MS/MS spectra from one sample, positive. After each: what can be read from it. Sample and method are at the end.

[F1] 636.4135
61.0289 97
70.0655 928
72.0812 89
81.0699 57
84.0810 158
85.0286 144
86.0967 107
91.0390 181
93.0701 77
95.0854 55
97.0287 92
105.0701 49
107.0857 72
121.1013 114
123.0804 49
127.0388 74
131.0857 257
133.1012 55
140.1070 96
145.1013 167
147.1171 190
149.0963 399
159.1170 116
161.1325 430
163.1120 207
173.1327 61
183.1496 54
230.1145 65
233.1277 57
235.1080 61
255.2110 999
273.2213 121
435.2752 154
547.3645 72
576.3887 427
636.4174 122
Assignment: C35H58NO9+; most likely C35H57NO9 as [M+H]+. No structure assigned. Likely class: Steroids and steroid derivatives. Retention time: 423 s.
Ranked candidates for C35H57NO9 [M+H]+: 18% CC(=O)OC1CC(C)CNC12OC1CC3C4CCC5CC(OC6OC(CO)C(O)C(O)C6O)CCC5(C)C4CCC3(C)C1C2C (in silico); 82% other
Fragment ions: m/z 61.0289 C2H5O2+; m/z 70.0655 C4H8N+; m/z 72.0812 C4H10N+; m/z 81.0699 C6H9+; m/z 84.0810 C5H10N+; m/z 85.0286 C4H5O2+; m/z 86.0967 C5H12N+; m/z 91.0390 C3H7O3+; m/z 93.0701 C7H9+; m/z 95.0854 C7H11+; m/z 97.0287 C5H5O2+; m/z 105.0701 C8H9+; m/z 107.0857 C8H11+; m/z 121.1013 C9H13+; m/z 123.0804 C8H11O+; m/z 127.0388 C6H7O3+; m/z 131.0857 C10H11+; m/z 133.1012 C10H13+; m/z 140.1070 C8H14NO+; m/z 145.1013 C11H13+; m/z 147.1171 C11H15+; m/z 149.0963 C10H13O+; m/z 159.1170 C12H15+; m/z 161.1325 C12H17+; m/z 163.1120 C11H15O+; m/z 173.1327 C13H17+; m/z 255.2110 C19H27+; m/z 273.2213 C19H29O+; m/z 435.2752 C25H39O6+; m/z 547.3645 C32H51O7+ loss of C3H7NO2; m/z 576.3887 C33H54NO7+ loss of C2H4O2; m/z 636.4174 precursor

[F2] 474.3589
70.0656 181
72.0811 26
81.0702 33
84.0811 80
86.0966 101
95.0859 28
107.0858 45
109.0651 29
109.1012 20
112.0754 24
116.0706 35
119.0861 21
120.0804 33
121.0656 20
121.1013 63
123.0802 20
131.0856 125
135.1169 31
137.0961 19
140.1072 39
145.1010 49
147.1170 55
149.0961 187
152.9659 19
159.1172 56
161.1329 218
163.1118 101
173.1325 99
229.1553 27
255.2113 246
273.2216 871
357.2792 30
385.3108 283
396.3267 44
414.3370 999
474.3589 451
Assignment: The ion is C29H48NO4+. Likely class: Steroids and steroid derivatives. Retention time: 423 s.
Fragment ions: m/z 70.0656 C4H8N+; m/z 84.0811 C5H10N+; m/z 86.0966 C5H12N+; m/z 107.0858 C8H11+; m/z 121.1013 C9H13+; m/z 131.0856 C10H11+; m/z 145.1010 C11H13+; m/z 147.1170 C11H15+; m/z 149.0961 C10H13O+; m/z 159.1172 C12H15+; m/z 161.1329 C12H17+; m/z 163.1118 C11H15O+; m/z 173.1325 C13H17+; m/z 255.2113 C19H27+; m/z 273.2216 C19H29O+; m/z 385.3108 C26H41O2+ loss of C3H7NO2; m/z 396.3267 C27H42NO+ loss of C2H6O3; m/z 414.3370 C27H44NO2+ loss of C2H4O2; m/z 474.3589 precursor

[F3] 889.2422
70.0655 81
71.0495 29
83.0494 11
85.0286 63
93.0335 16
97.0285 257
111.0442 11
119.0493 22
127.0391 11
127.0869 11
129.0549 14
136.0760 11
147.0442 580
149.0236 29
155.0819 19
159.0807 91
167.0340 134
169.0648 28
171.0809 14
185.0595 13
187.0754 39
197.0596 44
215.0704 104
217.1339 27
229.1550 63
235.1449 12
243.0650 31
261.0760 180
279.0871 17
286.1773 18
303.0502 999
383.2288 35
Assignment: The ion is C41H45O22+. Likely class: Flavonoids. Retention time: 427 s.
Fragment ions: m/z 85.0286 C4H5O2+; m/z 97.0285 C5H5O2+; m/z 147.0442 C9H7O2+; m/z 159.0807 C11H11O+; m/z 167.0340 C8H7O4+; m/z 197.0596 C13H9O2+; m/z 215.0704 C13H11O3+; m/z 261.0760 C14H13O5+; m/z 303.0502 C15H11O7+

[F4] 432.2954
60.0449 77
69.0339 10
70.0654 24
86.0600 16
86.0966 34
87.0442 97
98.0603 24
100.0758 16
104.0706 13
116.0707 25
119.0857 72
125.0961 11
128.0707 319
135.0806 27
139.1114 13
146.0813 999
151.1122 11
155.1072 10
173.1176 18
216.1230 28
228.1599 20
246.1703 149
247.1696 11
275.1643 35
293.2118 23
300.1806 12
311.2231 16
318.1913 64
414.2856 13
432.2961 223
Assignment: Tentative composition C22H42NO7+. Retention time: 429 s.
Fragment ions: m/z 60.0449 C2H6NO+; m/z 87.0442 C4H7O2+; m/z 119.0857 C9H11+; m/z 128.0707 C6H10NO2+; m/z 146.0813 C6H12NO3+; m/z 246.1703 C12H24NO4+ loss of C10H18O3; m/z 318.1913 C15H28NO6+ loss of C7H14O; m/z 432.2961 precursor

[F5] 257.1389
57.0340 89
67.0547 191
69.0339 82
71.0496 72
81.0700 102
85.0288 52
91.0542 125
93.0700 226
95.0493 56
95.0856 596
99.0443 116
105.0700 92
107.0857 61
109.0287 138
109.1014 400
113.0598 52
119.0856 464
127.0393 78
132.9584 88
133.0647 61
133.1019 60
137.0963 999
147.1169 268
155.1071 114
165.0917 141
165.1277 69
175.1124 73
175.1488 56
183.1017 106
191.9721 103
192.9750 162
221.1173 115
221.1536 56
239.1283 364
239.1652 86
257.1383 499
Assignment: The ion is C13H21O5+. Retention time: 432 s.
Fragment ions: m/z 57.0340 C3H5O+; m/z 67.0547 C5H7+ loss of C8H14O5; m/z 69.0339 C4H5O+ loss of C9H16O4; m/z 71.0496 C4H7O+ loss of C9H14O4; m/z 81.0700 C6H9+ loss of C7H12O5; m/z 85.0288 C4H5O2+ loss of C9H16O3; m/z 91.0542 C7H7+ loss of C6H14O5; m/z 93.0700 C7H9+ loss of C6H12O5; m/z 95.0493 C6H7O+ loss of C7H14O4; m/z 95.0856 C7H11+ loss of C6H10O5; m/z 99.0443 C5H7O2+ loss of C8H14O3; m/z 105.0700 C8H9+ loss of C5H12O5; m/z 107.0857 C8H11+ loss of C5H10O5; m/z 109.0287 C6H5O2+ loss of C7H16O3; m/z 109.1014 C8H13+ loss of C5H8O5; m/z 113.0598 C6H9O2+ loss of C7H12O3; m/z 119.0856 C9H11+ loss of C4H10O5; m/z 127.0393 C6H7O3+ loss of C7H14O2; m/z 133.0647 C9H9O+ loss of C4H12O4; m/z 133.1019 C10H13+ loss of C3H8O5; m/z 137.0963 C9H13O+ loss of C4H8O4; m/z 147.1169 C11H15+ loss of C2H6O5; m/z 155.1071 C9H15O2+ loss of C4H6O3; m/z 165.0917 C10H13O2+ loss of C3H8O3; m/z 165.1277 C11H17O+ loss of C2H4O4; m/z 175.1124 C12H15O+ loss of CH6O4; m/z 183.1017 C10H15O3+ loss of C3H6O2; m/z 221.1173 C13H17O3+ loss of 2 H2O; m/z 239.1283 C13H19O4+ loss of H2O; m/z 257.1383 precursor

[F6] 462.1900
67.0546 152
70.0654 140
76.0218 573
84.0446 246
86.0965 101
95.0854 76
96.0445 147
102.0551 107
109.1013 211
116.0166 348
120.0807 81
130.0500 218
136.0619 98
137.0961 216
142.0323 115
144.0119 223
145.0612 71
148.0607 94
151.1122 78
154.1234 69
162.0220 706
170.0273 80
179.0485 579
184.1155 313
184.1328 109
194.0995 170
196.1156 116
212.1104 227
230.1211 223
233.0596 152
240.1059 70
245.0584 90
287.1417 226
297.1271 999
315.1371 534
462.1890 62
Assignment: C19H32N3O8S+; most likely C19H31N3O8S as [M+H]+. No structure assigned. Likely class: Carboxylic acids and derivatives. Retention time: 440 s.
Ranked candidates for C19H31N3O8S [M+H]+: 19% CCCCCC(O)C=C(C=O)NC(CCC(=O)NC(CS)C(=O)NCC(=O)O)C(=O)O; 81% other
Fragment ions: m/z 67.0546 C5H7+; m/z 70.0654 C4H8N+; m/z 76.0218 C2H6NS+; m/z 84.0446 C4H6NO+; m/z 86.0965 C5H12N+; m/z 95.0854 C7H11+; m/z 96.0445 C5H6NO+; m/z 102.0551 C4H8NO2+; m/z 109.1013 C8H13+; m/z 116.0166 C4H6NOS+; m/z 120.0807 C8H10N+; m/z 130.0500 C5H8NO3+; m/z 137.0961 C9H13O+; m/z 142.0323 C6H8NOS+; m/z 144.0119 C5H6NO2S+; m/z 145.0612 C5H9N2O3+; m/z 148.0607 C5H10NO4+; m/z 151.1122 C10H15O+; m/z 154.1234 C9H16NO+; m/z 162.0220 C5H8NO3S+; m/z 170.0273 C7H8NO2S+; m/z 184.1155 C10H18NS+; m/z 184.1328 C10H18NO2+; m/z 194.0995 C11H16NS+; m/z 196.1156 C11H18NS+; m/z 212.1104 C11H18NOS+; m/z 230.1211 C11H20NO2S+; m/z 240.1059 C12H18NO2S+; m/z 287.1417 C13H23N2O3S+ loss of C6H9NO5; m/z 297.1271 C14H21N2O3S+ loss of C5H11NO5; m/z 315.1371 C14H23N2O4S+ loss of C5H9NO4; m/z 462.1890 precursor

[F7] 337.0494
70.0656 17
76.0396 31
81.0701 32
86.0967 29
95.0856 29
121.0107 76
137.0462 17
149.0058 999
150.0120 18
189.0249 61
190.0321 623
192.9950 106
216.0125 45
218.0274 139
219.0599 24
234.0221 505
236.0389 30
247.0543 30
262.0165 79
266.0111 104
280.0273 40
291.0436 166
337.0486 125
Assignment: C14H13N2O6S+; most likely C14H12N2O6S as [M+H]+. No structure assigned. Likely class: Carboxylic acids and derivatives. Retention time: 441 s.
Fragment ions: m/z 121.0107 C7H5S+; m/z 149.0058 C8H5OS+ loss of C6H8N2O5; m/z 190.0321 C10H8NOS+ loss of C4H5NO5; m/z 192.9950 C9H5O3S+ loss of C5H8N2O3; m/z 216.0125 C11H6NO2S+ loss of C3H7NO4; m/z 218.0274 C11H8NO2S+ loss of C3H5NO4; m/z 234.0221 C11H8NO3S+ loss of C3H5NO3; m/z 262.0165 C12H8NO4S+ loss of C2H5NO2; m/z 266.0111 C11H8NO5S+ loss of C3H5NO; m/z 280.0273 C12H10NO5S+ loss of C2H3NO; m/z 291.0436 C13H11N2O4S+ loss of CH2O2; m/z 337.0486 precursor

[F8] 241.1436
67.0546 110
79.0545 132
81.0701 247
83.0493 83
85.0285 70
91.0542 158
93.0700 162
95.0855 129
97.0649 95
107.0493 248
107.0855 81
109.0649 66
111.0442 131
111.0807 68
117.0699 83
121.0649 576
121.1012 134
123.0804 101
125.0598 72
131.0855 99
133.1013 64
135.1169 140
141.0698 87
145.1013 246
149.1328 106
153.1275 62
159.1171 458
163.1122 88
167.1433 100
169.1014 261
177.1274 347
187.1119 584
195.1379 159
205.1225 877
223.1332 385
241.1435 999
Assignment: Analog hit: Isolactarorufin | CC1(C)CC2C(C1)C(C)(O)C13CC1(COC3=O)C2O | [M+H]+ | delta -26.0157 | -C2H2. 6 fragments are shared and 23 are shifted. Ion C13H21O4+, neutral C13H20O4. Treat the relationship as a lead only. Retention time: 444 s.
Fragment ions: m/z 67.0546 C5H7+ loss of C8H14O4; m/z 79.0545 C6H7+ loss of C7H14O4; m/z 81.0701 C6H9+ loss of C7H12O4; m/z 91.0542 C7H7+ loss of C6H14O4; m/z 93.0700 C7H9+ loss of C6H12O4; m/z 95.0855 C7H11+ loss of C6H10O4; m/z 107.0493 C7H7O+ loss of C6H14O3; m/z 107.0855 C8H11+ loss of C5H10O4; m/z 109.0649 C7H9O+ loss of C6H12O3; m/z 117.0699 C9H9+ loss of C4H12O4; m/z 121.0649 C8H9O+ loss of C5H12O3; m/z 121.1012 C9H13+ loss of C4H8O4; m/z 131.0855 C10H11+ loss of C3H10O4; m/z 133.1013 C10H13+ loss of C3H8O4; m/z 135.1169 C10H15+ loss of C3H6O4; m/z 141.0698 C11H9+ loss of C2H12O4; m/z 145.1013 C11H13+ loss of C2H8O4; m/z 149.1328 C11H17+ loss of C2H4O4; m/z 159.1171 C12H15+ loss of CH6O4; m/z 163.1122 C11H15O+ loss of C2H6O3; m/z 169.1014 C13H13+ loss of H8O4; m/z 177.1274 C12H17O+ loss of CH2O2 + H2O; m/z 187.1119 C13H15O+ loss of 3 H2O; m/z 195.1379 C12H19O2+ loss of CH2O2; m/z 205.1225 C13H17O2+ loss of 2 H2O; m/z 223.1332 C13H19O3+ loss of H2O; m/z 241.1435 precursor

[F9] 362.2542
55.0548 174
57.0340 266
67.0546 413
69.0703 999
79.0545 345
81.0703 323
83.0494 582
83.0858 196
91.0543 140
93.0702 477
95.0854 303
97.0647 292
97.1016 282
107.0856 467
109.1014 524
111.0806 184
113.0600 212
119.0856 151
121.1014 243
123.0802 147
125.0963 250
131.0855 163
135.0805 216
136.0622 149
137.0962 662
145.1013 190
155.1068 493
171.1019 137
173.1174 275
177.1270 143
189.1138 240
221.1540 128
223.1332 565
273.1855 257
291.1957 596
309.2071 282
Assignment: C18H36NO6+; most likely C18H32O6 as [M+NH4]+. No structure assigned. Retention time: 444 s.
Ranked candidates for C18H32O6 [M+NH4]+: 5% delta14-9-PhytoF, CCC(O)C=CC(O)C1CC(O)C(CCCCCCCC(=O)O)O1; 4% delta10-13-PhytoF, CCC1OC(C(O)C=CC(O)CCCCCCCC(=O)O)CC1O; 4% delta14-10-PhytoF, CCC(O)C=CC1OC(C(O)CCCCCCCC(=O)O)CC1O; 3% FA 18:2+4O, CCC(O)C1CC(O)C(C=CC(O)CCCCCCCC(=O)O)O1; 84% other
Fragment ions: m/z 55.0548 C4H7+; m/z 57.0340 C3H5O+; m/z 67.0546 C5H7+; m/z 69.0703 C5H9+; m/z 79.0545 C6H7+; m/z 81.0703 C6H9+; m/z 83.0494 C5H7O+; m/z 83.0858 C6H11+; m/z 91.0543 C7H7+; m/z 93.0702 C7H9+; m/z 95.0854 C7H11+; m/z 97.0647 C6H9O+; m/z 97.1016 C7H13+; m/z 107.0856 C8H11+; m/z 109.1014 C8H13+; m/z 111.0806 C7H11O+; m/z 113.0600 C6H9O2+; m/z 119.0856 C9H11+; m/z 121.1014 C9H13+; m/z 123.0802 C8H11O+; m/z 125.0963 C8H13O+; m/z 131.0855 C10H11+; m/z 135.0805 C9H11O+; m/z 137.0962 C9H13O+; m/z 145.1013 C11H13+; m/z 155.1068 C9H15O2+; m/z 171.1019 C9H15O3+ loss of C9H21NO3; m/z 173.1174 C9H17O3+ loss of C9H19NO3; m/z 177.1270 C12H17O+ loss of C6H19NO5; m/z 273.1855 C18H25O2+ loss of H11NO4; m/z 291.1957 C18H27O3+ loss of H9NO3; m/z 309.2071 C18H29O4+ loss of 2 H2O + NH3

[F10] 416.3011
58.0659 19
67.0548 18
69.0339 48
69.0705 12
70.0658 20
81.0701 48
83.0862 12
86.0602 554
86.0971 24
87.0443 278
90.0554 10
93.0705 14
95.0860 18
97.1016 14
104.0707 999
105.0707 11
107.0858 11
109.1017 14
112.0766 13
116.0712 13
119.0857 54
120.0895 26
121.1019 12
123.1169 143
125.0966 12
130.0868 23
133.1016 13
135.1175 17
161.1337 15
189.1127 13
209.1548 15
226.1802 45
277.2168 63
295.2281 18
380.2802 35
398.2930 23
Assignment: C22H42NO6+; most likely C22H41NO6 as [M+H]+. No structure assigned. Retention time: 446 s.
Fragment ions: m/z 69.0339 C4H5O+; m/z 81.0701 C6H9+; m/z 86.0602 C4H8NO+; m/z 87.0443 C4H7O2+; m/z 104.0707 C4H10NO2+; m/z 119.0857 C9H11+; m/z 123.1169 C9H15+; m/z 226.1802 C13H24NO2+ loss of C9H18O4

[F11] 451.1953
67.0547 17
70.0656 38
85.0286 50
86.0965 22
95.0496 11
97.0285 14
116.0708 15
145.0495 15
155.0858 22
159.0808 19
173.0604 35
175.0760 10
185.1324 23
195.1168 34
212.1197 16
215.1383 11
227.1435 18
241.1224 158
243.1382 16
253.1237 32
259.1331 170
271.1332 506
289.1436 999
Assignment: C23H31O9+; most likely C23H30O9 as [M+H]+. No structure assigned. Retention time: 450 s.
Fragment ions: m/z 85.0286 C4H5O2+; m/z 241.1224 C16H17O2+; m/z 259.1331 C16H19O3+ loss of C7H12O6; m/z 271.1332 C17H19O3+ loss of C6H12O6; m/z 289.1436 C17H21O4+ loss of C6H10O5

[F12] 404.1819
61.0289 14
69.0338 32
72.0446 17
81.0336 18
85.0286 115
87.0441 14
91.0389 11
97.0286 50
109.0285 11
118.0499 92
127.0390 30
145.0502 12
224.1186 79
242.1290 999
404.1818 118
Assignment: C20H26N3O6+; most likely C20H25N3O6 as [M+H]+. No structure assigned. Retention time: 471 s.
Fragment ions: m/z 85.0286 C4H5O2+; m/z 97.0286 C5H5O2+; m/z 118.0499 C4H8NO3+; m/z 224.1186 C14H14N3+ loss of C6H12O6; m/z 242.1290 C14H16N3O+ loss of C6H10O5; m/z 404.1818 precursor

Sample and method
Source: Bacteroides thetaiotaomicron
Instrument: Q Exactive
This injection: treatment: Tomato extract; extract: C18 SPE, methanol-water (1:1); time: 0 h; medium: PSB; strain: VPI-5482; method: C18 reverse phase, positive mode, Q Exactive
Title: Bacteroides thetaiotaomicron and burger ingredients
